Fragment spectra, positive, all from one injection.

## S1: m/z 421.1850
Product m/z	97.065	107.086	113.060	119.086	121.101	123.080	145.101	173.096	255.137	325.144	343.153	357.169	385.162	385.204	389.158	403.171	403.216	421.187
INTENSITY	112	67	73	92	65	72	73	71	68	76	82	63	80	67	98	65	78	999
ann	C6H9O+	C8H11+	C6H9O2+	C9H11+	C9H13+	-	C11H13+	C12H13O+	-	C20H21O4+ loss of C2H8O4	C20H23O5+ loss of C2H6O3	C21H25O5+ loss of CH2O2 + H2O	-	-	-	-	-	precursor
Which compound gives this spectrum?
The ion is C22H29O8+. Retention 452 s.

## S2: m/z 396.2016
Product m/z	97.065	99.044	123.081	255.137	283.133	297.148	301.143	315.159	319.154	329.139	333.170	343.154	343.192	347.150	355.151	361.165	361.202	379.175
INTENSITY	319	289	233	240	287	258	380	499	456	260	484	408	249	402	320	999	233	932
ann	C6H9O+	C5H7O2+	-	C17H19O2+ loss of C3H11NO5	C18H19O3+ loss of C2H11NO4	C19H21O3+ loss of CH9NO4	C18H21O4+ loss of C2H9NO3	C19H23O4+ loss of CH7NO3	C18H23O5+ loss of C2H7NO2	C19H21O5+ loss of CH9NO2	C19H25O5+ loss of CH5NO2	C20H23O5+ loss of 2 H2O + NH3	-	C19H23O6+ loss of CH7NO	-	C20H25O6+ loss of H2O + NH3	-	C20H27O7+ loss of NH3
Which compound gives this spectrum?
Likely formula C20H26O7 ([M+NH4]+, ion C20H30NO7+). Retention 442 s.

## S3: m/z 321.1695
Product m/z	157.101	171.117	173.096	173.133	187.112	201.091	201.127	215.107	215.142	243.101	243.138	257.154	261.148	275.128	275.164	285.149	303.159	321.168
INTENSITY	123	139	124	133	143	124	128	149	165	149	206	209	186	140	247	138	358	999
ann	C12H13+ loss of C6H12O5	C13H15+ loss of C5H10O5	C12H13O+ loss of C6H12O4	C13H17+ loss of C5H8O5	C13H15O+ loss of C5H10O4	C13H13O2+ loss of C5H12O3	C14H17O+ loss of C4H8O4	C14H15O2+ loss of C4H10O3	C15H19O+ loss of C3H6O4	C15H15O3+ loss of C3H10O2	C16H19O2+ loss of C2H6O3	C17H21O2+ loss of CH2O2 + H2O	C16H21O3+ loss of C2H4O2	C16H19O4+ loss of C2H6O	C17H23O3+ loss of CH2O2	C18H21O3+ loss of 2 H2O	C18H23O4+ loss of H2O	precursor
What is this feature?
The ion is C18H25O5+. Retention 454 s.

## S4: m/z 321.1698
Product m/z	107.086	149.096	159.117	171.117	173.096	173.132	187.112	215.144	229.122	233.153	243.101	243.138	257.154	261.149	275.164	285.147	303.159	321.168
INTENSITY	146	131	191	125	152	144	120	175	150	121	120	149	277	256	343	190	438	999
ann	C8H11+	C10H13O+ loss of C8H12O4	C12H15+ loss of C6H10O5	C13H15+ loss of C5H10O5	C12H13O+ loss of C6H12O4	C13H17+ loss of C5H8O5	C13H15O+ loss of C5H10O4	C15H19O+ loss of C3H6O4	C15H17O2+ loss of C3H8O3	C15H21O2+ loss of C3H4O3	C15H15O3+ loss of C3H10O2	C16H19O2+ loss of C2H6O3	C17H21O2+ loss of CH2O2 + H2O	C16H21O3+ loss of C2H4O2	C17H23O3+ loss of CH2O2	-	C18H23O4+ loss of H2O	precursor
What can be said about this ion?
The ion is C18H25O5+. Retention 441 s.

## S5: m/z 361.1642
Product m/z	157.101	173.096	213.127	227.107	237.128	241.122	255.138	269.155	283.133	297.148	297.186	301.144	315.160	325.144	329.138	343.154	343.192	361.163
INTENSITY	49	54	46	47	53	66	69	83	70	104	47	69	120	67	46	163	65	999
ann	C12H13+	C12H13O+ loss of C8H12O5	C15H17O+ loss of C5H8O5	C15H15O2+ loss of C5H10O4	C17H17O+ loss of C3H8O5	C16H17O2+ loss of C4H8O4	C17H19O2+ loss of C3H6O4	-	C18H19O3+ loss of C2H6O3	C19H21O3+ loss of CH2O2 + H2O	-	C18H21O4+ loss of C2H4O2	C19H23O4+ loss of CH2O2	C20H21O4+ loss of 2 H2O	C19H21O5+ loss of CH4O	C20H23O5+ loss of H2O	-	precursor
Which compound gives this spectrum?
The ion is C20H25O6+. Retention 432 s.

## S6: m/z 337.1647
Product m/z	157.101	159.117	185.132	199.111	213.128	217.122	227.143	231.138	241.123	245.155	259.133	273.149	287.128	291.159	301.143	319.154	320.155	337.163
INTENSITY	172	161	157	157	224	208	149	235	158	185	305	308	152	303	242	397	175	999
ann	C12H13+ loss of C6H12O6	C12H15+ loss of C6H10O6	C14H17+ loss of C4H8O6	C14H15O+ loss of C4H10O5	C15H17O+ loss of C3H8O5	C14H17O2+ loss of C4H8O4	C16H19O+ loss of C2H6O5	C15H19O2+ loss of C3H6O4	C16H17O2+ loss of C2H8O4	C16H21O2+ loss of C2H4O4	C16H19O3+ loss of C2H6O3	C17H21O3+ loss of CH2O2 + H2O	C17H19O4+ loss of CH6O2	C17H23O4+ loss of CH2O2	C18H21O4+ loss of 2 H2O	C18H23O5+ loss of H2O	-	precursor
Annotation?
Likely formula C18H24O6 ([M+H]+, ion C18H25O6+). Retention 429 s.

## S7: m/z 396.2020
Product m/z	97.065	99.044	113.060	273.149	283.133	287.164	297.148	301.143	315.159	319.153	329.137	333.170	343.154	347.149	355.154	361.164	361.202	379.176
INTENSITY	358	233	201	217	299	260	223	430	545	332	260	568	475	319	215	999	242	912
ann	C6H9O+	C5H7O2+	C6H9O2+	C17H21O3+ loss of C3H9NO4	C18H19O3+ loss of C2H11NO4	C18H23O3+ loss of C2H7NO4	C19H21O3+ loss of CH9NO4	C18H21O4+ loss of C2H9NO3	C19H23O4+ loss of CH7NO3	C18H23O5+ loss of C2H7NO2	-	C19H25O5+ loss of CH5NO2	C20H23O5+ loss of 2 H2O + NH3	C19H23O6+ loss of CH7NO	-	C20H25O6+ loss of H2O + NH3	-	C20H27O7+ loss of NH3
Identity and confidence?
Likely formula C20H26O7 ([M+NH4]+, ion C20H30NO7+). Retention 436 s.

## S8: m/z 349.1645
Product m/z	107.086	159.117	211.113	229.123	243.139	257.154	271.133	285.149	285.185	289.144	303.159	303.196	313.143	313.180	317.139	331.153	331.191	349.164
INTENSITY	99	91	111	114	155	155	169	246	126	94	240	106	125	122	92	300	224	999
ann	C8H11+	C12H15+ loss of C7H10O6	C15H15O+ loss of C4H10O5	C15H17O2+ loss of C4H8O4	C16H19O2+ loss of C3H6O4	C17H21O2+ loss of C2H4O4	C17H19O3+ loss of C2H6O3	C18H21O3+ loss of CH2O2 + H2O	-	C17H21O4+ loss of C2H4O2	C18H23O4+ loss of CH2O2	-	C19H21O4+ loss of 2 H2O	-	C18H21O5+ loss of CH4O	C19H23O5+ loss of H2O	-	precursor
Identity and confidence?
The ion is C19H25O6+. Retention 433 s.

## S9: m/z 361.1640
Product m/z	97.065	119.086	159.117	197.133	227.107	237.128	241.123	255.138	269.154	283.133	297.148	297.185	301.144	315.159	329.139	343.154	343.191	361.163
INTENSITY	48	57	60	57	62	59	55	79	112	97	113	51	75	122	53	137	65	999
ann	C6H9O+	C9H11+	C12H15+	C15H17+ loss of C5H8O6	C15H15O2+ loss of C5H10O4	C17H17O+ loss of C3H8O5	C16H17O2+ loss of C4H8O4	C17H19O2+ loss of C3H6O4	C18H21O2+ loss of C2H4O4	C18H19O3+ loss of C2H6O3	C19H21O3+ loss of CH2O2 + H2O	-	C18H21O4+ loss of C2H4O2	C19H23O4+ loss of CH2O2	C19H21O5+ loss of CH4O	C20H23O5+ loss of H2O	-	precursor
Best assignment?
The ion is C20H25O6+. Retention 448 s.

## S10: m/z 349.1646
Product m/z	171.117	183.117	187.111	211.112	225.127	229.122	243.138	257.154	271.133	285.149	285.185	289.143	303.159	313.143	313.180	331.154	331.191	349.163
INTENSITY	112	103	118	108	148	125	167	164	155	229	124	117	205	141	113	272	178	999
ann	C13H15+ loss of C6H10O6	C14H15+ loss of C5H10O6	C13H15O+ loss of C6H10O5	C15H15O+ loss of C4H10O5	C16H17O+ loss of C3H8O5	C15H17O2+ loss of C4H8O4	C16H19O2+ loss of C3H6O4	C17H21O2+ loss of C2H4O4	C17H19O3+ loss of C2H6O3	C18H21O3+ loss of CH2O2 + H2O	-	C17H21O4+ loss of C2H4O2	C18H23O4+ loss of CH2O2	C19H21O4+ loss of 2 H2O	-	C19H23O5+ loss of H2O	-	precursor
Which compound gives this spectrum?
The ion is C19H25O6+. Retention 439 s.

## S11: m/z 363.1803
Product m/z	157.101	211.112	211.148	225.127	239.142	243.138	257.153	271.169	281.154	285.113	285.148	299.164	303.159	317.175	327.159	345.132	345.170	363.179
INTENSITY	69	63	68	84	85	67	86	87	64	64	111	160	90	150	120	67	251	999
ann	C12H13+	C15H15O+ loss of C5H12O5	C16H19+ loss of C4H8O6	C16H17O+ loss of C4H10O5	C17H19O+ loss of C3H8O5	C16H19O2+ loss of C4H8O4	C17H21O2+ loss of C3H6O4	C18H23O2+ loss of C2H4O4	C19H21O2+ loss of CH6O4	C17H17O4+ loss of C3H10O2	C18H21O3+ loss of C2H6O3	C19H23O3+ loss of CH2O2 + H2O	C18H23O4+ loss of C2H4O2	C19H25O4+ loss of CH2O2	C20H23O4+ loss of 2 H2O	-	C20H25O5+ loss of H2O	precursor
Which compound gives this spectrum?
The ion is C20H27O6+. Retention 429 s.

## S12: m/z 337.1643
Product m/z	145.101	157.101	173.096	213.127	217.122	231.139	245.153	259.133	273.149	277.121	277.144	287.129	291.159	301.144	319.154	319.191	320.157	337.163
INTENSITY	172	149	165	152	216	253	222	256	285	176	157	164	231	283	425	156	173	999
ann	C11H13+ loss of C7H12O6	C12H13+ loss of C6H12O6	C12H13O+ loss of C6H12O5	C15H17O+ loss of C3H8O5	C14H17O2+ loss of C4H8O4	C15H19O2+ loss of C3H6O4	C16H21O2+ loss of C2H4O4	C16H19O3+ loss of C2H6O3	C17H21O3+ loss of CH2O2 + H2O	-	C16H21O4+ loss of C2H4O2	C17H19O4+ loss of CH6O2	C17H23O4+ loss of CH2O2	C18H21O4+ loss of 2 H2O	C18H23O5+ loss of H2O	-	-	precursor
What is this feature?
Likely formula C18H24O6 ([M+H]+, ion C18H25O6+). Retention 435 s.

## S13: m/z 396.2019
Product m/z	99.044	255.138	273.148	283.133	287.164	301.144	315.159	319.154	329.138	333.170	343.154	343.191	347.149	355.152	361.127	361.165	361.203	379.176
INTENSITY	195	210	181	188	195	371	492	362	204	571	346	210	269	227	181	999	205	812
ann	C5H7O2+	C17H19O2+ loss of C3H11NO5	C17H21O3+ loss of C3H9NO4	C18H19O3+ loss of C2H11NO4	C18H23O3+ loss of C2H7NO4	C18H21O4+ loss of C2H9NO3	C19H23O4+ loss of CH7NO3	C18H23O5+ loss of C2H7NO2	C19H21O5+ loss of CH9NO2	C19H25O5+ loss of CH5NO2	C20H23O5+ loss of 2 H2O + NH3	-	C19H23O6+ loss of CH7NO	-	-	C20H25O6+ loss of H2O + NH3	-	C20H27O7+ loss of NH3
What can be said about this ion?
Likely formula C20H26O7 ([M+NH4]+, ion C20H30NO7+). Retention 430 s.

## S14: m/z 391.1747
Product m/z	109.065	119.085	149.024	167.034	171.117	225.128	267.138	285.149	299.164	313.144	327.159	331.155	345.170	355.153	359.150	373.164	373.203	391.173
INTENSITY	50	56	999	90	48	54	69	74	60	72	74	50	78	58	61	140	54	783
ann	C7H9O+	C9H11+	C8H5O3+	C8H7O4+	C13H15+	C16H17O+ loss of C5H10O6	C18H19O2+ loss of C3H8O5	C18H21O3+ loss of C3H6O4	C19H23O3+ loss of C2H4O4	C19H21O4+ loss of C2H6O3	C20H23O4+ loss of CH2O2 + H2O	C19H23O5+ loss of C2H4O2	C20H25O5+ loss of CH2O2	-	C20H23O6+ loss of CH4O	C21H25O6+ loss of H2O	-	precursor
Annotation?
Likely formula C21H26O7 ([M+H]+, ion C21H27O7+). Retention 429 s.
Structure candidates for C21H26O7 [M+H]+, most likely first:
- Salvinorin B, COC(=O)C1CC(O)C(=O)C2C1(C)CCC1C(=O)OC(c3ccoc3)CC12C, p=0.24
- C=C1CC23CC1(O)CCC2C12C=COC(O1)C(C)(C(=O)OC)C2C3C(=O)OC, p=0.10
- CCOC(=O)C1CC(O)CC2C1C1CC3(OC(c4ccoc4)CC23C)C(=O)O1, p=0.06
- none of these, p=0.60

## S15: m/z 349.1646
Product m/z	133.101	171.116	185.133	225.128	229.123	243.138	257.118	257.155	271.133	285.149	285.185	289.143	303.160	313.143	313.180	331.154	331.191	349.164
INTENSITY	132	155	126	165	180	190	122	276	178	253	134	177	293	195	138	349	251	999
ann	C10H13+	C13H15+ loss of C6H10O6	C14H17+ loss of C5H8O6	C16H17O+ loss of C3H8O5	C15H17O2+ loss of C4H8O4	C16H19O2+ loss of C3H6O4	C16H17O3+ loss of C3H8O3	C17H21O2+ loss of C2H4O4	C17H19O3+ loss of C2H6O3	C18H21O3+ loss of CH2O2 + H2O	-	C17H21O4+ loss of C2H4O2	C18H23O4+ loss of CH2O2	C19H21O4+ loss of 2 H2O	-	C19H23O5+ loss of H2O	-	precursor
Annotation?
The ion is C19H25O6+. Retention 444 s.

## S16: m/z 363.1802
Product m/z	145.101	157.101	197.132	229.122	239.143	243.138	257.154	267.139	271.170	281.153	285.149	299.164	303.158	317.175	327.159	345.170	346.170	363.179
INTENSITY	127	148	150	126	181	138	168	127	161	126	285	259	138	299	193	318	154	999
ann	C11H13+	C12H13+	C15H17+ loss of C5H10O6	C15H17O2+ loss of C5H10O4	C17H19O+ loss of C3H8O5	C16H19O2+ loss of C4H8O4	C17H21O2+ loss of C3H6O4	C18H19O2+ loss of C2H8O4	C18H23O2+ loss of C2H4O4	C19H21O2+ loss of CH6O4	C18H21O3+ loss of C2H6O3	C19H23O3+ loss of CH2O2 + H2O	C18H23O4+ loss of C2H4O2	C19H25O4+ loss of CH2O2	C20H23O4+ loss of 2 H2O	C20H25O5+ loss of H2O	-	precursor
What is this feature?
Likely formula C20H26O6 ([M+H]+, ion C20H27O6+). Retention 449 s.

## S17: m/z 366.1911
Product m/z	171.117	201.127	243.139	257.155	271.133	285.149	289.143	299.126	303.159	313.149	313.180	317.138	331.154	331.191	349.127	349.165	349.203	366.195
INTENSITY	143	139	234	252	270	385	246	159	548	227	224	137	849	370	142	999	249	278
ann	C13H15+ loss of C6H13NO6	C14H17O+ loss of C5H11NO5	C16H19O2+ loss of C3H9NO4	C17H21O2+ loss of C2H7NO4	C17H19O3+ loss of C2H9NO3	C18H21O3+ loss of CH7NO3	C17H21O4+ loss of C2H7NO2	-	C18H23O4+ loss of CH5NO2	-	-	C18H21O5+ loss of CH7NO	C19H23O5+ loss of H2O + NH3	-	-	C19H25O6+ loss of NH3	-	precursor
What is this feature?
Likely formula C19H24O6 ([M+NH4]+, ion C19H28NO6+). Retention 436 s.

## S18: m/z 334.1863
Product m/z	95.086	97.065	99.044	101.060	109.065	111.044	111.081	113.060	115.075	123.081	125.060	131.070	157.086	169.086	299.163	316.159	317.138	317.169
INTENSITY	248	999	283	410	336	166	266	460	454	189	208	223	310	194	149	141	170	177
ann	C7H11+	C6H9O+	C5H7O2+	C5H9O2+	C7H9O+	C6H7O2+	C7H11O+	C6H9O2+	C6H11O2+	-	C7H9O2+	C6H11O3+	C8H13O3+ loss of C7H15NO4	C9H13O3+ loss of C6H15NO4	-	-	-	-
Identity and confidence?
Likely formula C15H24O7 ([M+NH4]+, ion C15H28NO7+). Retention 437 s.

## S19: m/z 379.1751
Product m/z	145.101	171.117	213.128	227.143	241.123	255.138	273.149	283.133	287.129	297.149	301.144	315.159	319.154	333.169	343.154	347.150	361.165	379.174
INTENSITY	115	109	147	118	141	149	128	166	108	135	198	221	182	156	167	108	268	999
ann	C11H13+	C13H15+	C15H17O+ loss of C5H10O6	C16H19O+ loss of C4H8O6	C16H17O2+ loss of C4H10O5	C17H19O2+ loss of C3H8O5	C17H21O3+ loss of C3H6O4	C18H19O3+ loss of C2H8O4	C17H19O4+ loss of C3H8O3	C19H21O3+ loss of CH6O4	C18H21O4+ loss of C2H6O3	C19H23O4+ loss of CH2O2 + H2O	C18H23O5+ loss of C2H4O2	C19H25O5+ loss of CH2O2	C20H23O5+ loss of 2 H2O	C19H23O6+ loss of CH4O	C20H25O6+ loss of H2O	precursor
Best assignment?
The ion is C20H27O7+. Retention 432 s.

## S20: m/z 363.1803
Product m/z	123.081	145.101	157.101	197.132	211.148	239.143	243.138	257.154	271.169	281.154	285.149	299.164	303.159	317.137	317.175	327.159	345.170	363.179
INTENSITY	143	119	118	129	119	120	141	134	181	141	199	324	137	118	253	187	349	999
ann	-	C11H13+	C12H13+	C15H17+ loss of C5H10O6	C16H19+ loss of C4H8O6	C17H19O+ loss of C3H8O5	C16H19O2+ loss of C4H8O4	C17H21O2+ loss of C3H6O4	C18H23O2+ loss of C2H4O4	C19H21O2+ loss of CH6O4	C18H21O3+ loss of C2H6O3	C19H23O3+ loss of CH2O2 + H2O	C18H23O4+ loss of C2H4O2	C18H21O5+ loss of C2H6O	C19H25O4+ loss of CH2O2	C20H23O4+ loss of 2 H2O	C20H25O5+ loss of H2O	precursor
What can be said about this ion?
Likely formula C20H26O6 ([M+H]+, ion C20H27O6+). Retention 444 s.

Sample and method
Source given for the study: environmental samples
Instrument: Q Exactive
Run details: extract: PPL solid-phase extraction, methanol eluate; material: seawater dissolved organic matter extract
Title: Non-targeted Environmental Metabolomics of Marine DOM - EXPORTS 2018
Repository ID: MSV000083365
